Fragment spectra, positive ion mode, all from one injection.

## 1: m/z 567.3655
275.127 : 305 C16H19O4+; 277.142 : 325 C16H21O4+; 293.137 : 771 C16H21O5+; 355.190 : 375 C22H27O4+; 357.204 : 453 C22H29O4+; 363.178 : 812 C20H27O6+; 373.200 : 341 C22H29O5+; 375.179 : 999 C21H27O6+; 413.229 : 298; 425.230 : 291 C26H33O5+
443.240 : 339 C26H35O6+; 481.292 : 322 C30H41O5+; 499.299 : 402; 567.363 : 634 C35H51O6+ precursor
-> Ion formula C35H51O6+; adduct and structure open. RT 8.5 min.

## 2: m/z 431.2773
187.147 : 25; 217.085 : 48 C13H13O3+; 235.096 : 121 C13H15O4+; 239.091 : 132 C12H15O5+; 273.148 : 113 C17H21O3+; 289.142 : 65 C17H21O4+; 291.158 : 226 C17H23O4+; 307.153 : 999 C17H23O5+; 329.212 : 30; 363.216 : 86 C21H31O5+
375.208 : 43; 395.254 : 26; 413.268 : 40; 413.338 : 28
-> Ion formula C26H39O5+; adduct and structure open. RT 8.6 min.

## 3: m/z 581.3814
289.142 : 219 C17H21O4+; 291.158 : 351 C17H23O4+; 307.153 : 321 C17H23O5+; 355.189 : 375 C22H27O4+; 359.185 : 200 C21H27O5+; 371.184 : 212 C22H27O5+; 373.200 : 363 C22H29O5+; 377.194 : 445 C21H29O6+; 389.194 : 999 C22H29O6+; 427.246 : 197 C26H35O5+
439.246 : 239 C27H35O5+; 457.257 : 434 C27H37O6+; 513.320 : 385 C31H45O6+; 581.384 : 464 C36H53O6+ precursor
-> Tentative composition C36H53O6+. RT 8.6 min.

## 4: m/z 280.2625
95.085 : 145 C7H11+; 109.101 : 148 C8H13+; 114.091 : 83 C6H12NO+; 123.116 : 104 C9H15+; 128.107 : 85 C7H14NO+; 135.116 : 81 C10H15+; 147.117 : 81 C11H15+; 149.132 : 97 C11H17+; 161.132 : 82; 165.163 : 102 C12H21+
179.179 : 89 C13H23+; 245.226 : 681 C18H29+; 263.236 : 979 C18H31O+; 280.263 : 999 C18H34NO+ precursor
-> Ion formula C18H34NO+; adduct and structure open. Possibly formed in the source. RT 8.6 min.

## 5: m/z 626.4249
125.059 : 28; 125.096 : 23; 135.116 : 24; 139.111 : 23; 143.070 : 93 C7H11O3+; 153.127 : 21; 163.111 : 39; 181.122 : 160 C11H17O2+; 195.137 : 126 C12H19O2+; 199.132 : 999 C11H19O3+
213.148 : 233 C12H21O3+; 397.257 : 30
-> C34H60NO9+; most likely C34H56O9 as [M+NH4]+. No structure assigned. Likely class: Macrolides and analogues. RT 8.7 min.
Candidates for C34H56O9 [M+NH4]+, with the chance of each: 0.07 CCC1CC2CCC(O2)C(C)C(=O)OC(C(C)C)CC2CCC(O2)C(C)C(=O)OC(CC)CC2CCC(O2)C(C)C(=O)O1 (in silico); 0.03 CCC1CC2CCC(O2)C(CC)C(=O)OC(CC)CC2CCC(O2)C(C)C(=O)OC(CC)CC2CCC(O2)C(C)C(=O)O1 (in silico); 0.90 other

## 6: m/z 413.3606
95.085 : 169 C7H11+; 97.101 : 215 C7H13+; 109.101 : 144 C8H13+; 111.116 : 122 C8H15+; 121.101 : 133 C9H13+; 135.116 : 181 C10H15+; 139.111 : 123 C9H15O+; 149.132 : 145 C11H17+; 163.148 : 109 C12H19+; 289.143 : 112
303.304 : 109 C22H39+; 321.314 : 210 C22H41O+; 395.352 : 131 C25H47O3+; 413.362 : 999 C25H49O4+ precursor
-> [M+H]+ of MG 22:1, C25H48O4. RT 8.8 min.

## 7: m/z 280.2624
95.085 : 136 C7H11+; 109.101 : 143 C8H13+; 114.091 : 79 C6H12NO+; 123.116 : 104 C9H15+; 128.107 : 88 C7H14NO+; 149.132 : 97 C11H17+; 151.148 : 82 C11H19+; 161.132 : 81; 163.148 : 83 C12H19+; 165.163 : 96 C12H21+
179.179 : 83 C13H23+; 245.226 : 681 C18H29+; 263.236 : 918 C18H31O+; 280.262 : 999 C18H34NO+ precursor
-> Ion formula C18H34NO+; adduct and structure open. RT 8.8 min.

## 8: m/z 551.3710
221.080 : 148 C12H13O4+; 275.127 : 141 C16H19O4+; 277.143 : 380 C16H21O4+; 289.143 : 139 C17H21O4+; 301.142 : 163 C18H21O4+; 339.194 : 129 C22H27O3+; 341.173 : 238 C21H25O4+; 357.204 : 289 C22H29O4+; 359.184 : 999 C21H27O5+; 409.236 : 334 C26H33O4+
427.247 : 493 C26H35O5+; 465.298 : 135 C30H41O4+; 483.309 : 298 C30H43O5+; 551.372 : 151 C35H51O5+ precursor
-> Tentative composition C35H51O5+. RT 8.8 min.

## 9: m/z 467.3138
217.085 : 95 C13H13O3+; 221.080 : 26; 257.117 : 66 C16H17O3+; 263.127 : 26; 273.148 : 153 C17H21O3+; 275.127 : 999 C16H19O4+; 277.143 : 59 C16H21O4+; 325.179 : 70 C21H25O3+; 329.174 : 47 C20H25O4+; 331.189 : 64 C20H27O4+
343.189 : 329 C21H27O4+; 399.252 : 105 C25H35O4+; 449.304 : 25; 467.314 : 109 C30H43O4+ precursor
-> C30H43O4+; most likely C30H42O4 as [M+H]+. No structure assigned. RT 8.8 min.
Candidates for C30H42O4 [M+H]+, with the chance of each: 0.12 CC(C)=CCC1CC2(CC=C(C)C)C(=O)C(C(=O)C(C)C)(C(=O)C3=C2OC(C)(C)C=C3)C1(C)C (in silico); 0.04 CC(C)=CCC1CC2(C)C(=O)C(C(=O)C(C)C)(C(=O)C3=C2OC(C)(C)C=C3)C1(C)CC=C(C)C; 0.84 other

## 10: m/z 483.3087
125.096 : 90 C8H13O+; 147.080 : 101 C10H11O+; 171.101 : 102 C9H15O3+; 221.080 : 95 C12H13O4+; 277.143 : 403 C16H21O4+; 289.142 : 110 C17H21O4+; 301.142 : 98 C18H21O4+; 341.174 : 170 C21H25O4+; 357.205 : 170 C22H29O4+; 359.185 : 338 C21H27O5+
409.236 : 252 C26H33O4+; 427.246 : 294 C26H35O5+; 465.298 : 240 C30H41O4+; 483.308 : 999 C30H43O5+ precursor
-> Ion formula C30H43O5+; adduct and structure open. Likely class: Prenol lipids. RT 8.8 min.

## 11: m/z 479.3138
135.117 : 128 C10H15+; 247.096 : 150 C14H15O4+; 271.132 : 108 C17H19O3+; 289.143 : 531 C17H21O4+; 327.195 : 161 C21H27O3+; 339.194 : 297 C22H27O3+; 355.189 : 167 C22H27O4+; 357.205 : 187 C22H29O4+; 393.241 : 278 C26H33O3+; 395.256 : 119 C26H35O3+
411.252 : 921 C26H35O4+; 423.253 : 153 C27H35O4+; 461.304 : 262 C31H41O3+; 479.315 : 999 C31H43O4+ precursor
-> Ion formula C31H43O4+; adduct and structure open. RT 8.8 min.

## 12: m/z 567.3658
135.116 : 209 C10H15+; 275.127 : 292 C16H19O4+; 289.143 : 174 C17H21O4+; 293.137 : 438 C16H21O5+; 327.158 : 235 C20H23O4+; 345.168 : 291 C20H25O5+; 355.189 : 220 C22H27O4+; 363.179 : 652 C20H27O6+; 373.199 : 238 C22H29O5+; 374.202 : 178
375.178 : 999 C21H27O6+; 413.230 : 177 C25H33O5+; 549.272 : 232; 567.362 : 273 C35H51O6+ precursor
-> Ion formula C35H51O6+; adduct and structure open. RT 8.8 min.

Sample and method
Source given for the study: soil microbial community
MS platform: LTQ Orbitrap Velos Pro
Run details: time: 30 min after wet-up; material: arid grassland soil; treatment: rewetting with water to 19% gravimetric water; method: LC-MS/MS positive mode, reversed-phase lipidomics
Data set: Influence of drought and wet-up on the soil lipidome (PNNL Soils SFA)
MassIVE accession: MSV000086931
